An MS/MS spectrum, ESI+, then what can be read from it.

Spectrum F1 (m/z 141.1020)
59.0608 (999, C2H7N2+ (C5H6O lost)), 101.0710 (976, C4H9N2O+ (C3H4 lost)), 60.0448 (331, C2H6NO+ (C5H7N lost)), 99.0915 (42, C5H11N2+ (C2H2O lost))
Composition C7H13N2O+; not identified further. Estimated probability 1.00. Elutes at 8.2 min.

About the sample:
Source given for the study: environmental samples
Acquired on: Q Exactive
Preparation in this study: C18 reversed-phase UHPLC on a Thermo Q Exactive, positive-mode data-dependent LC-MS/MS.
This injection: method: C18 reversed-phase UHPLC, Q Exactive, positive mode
Title: EMP 500 Metabolomics
Repository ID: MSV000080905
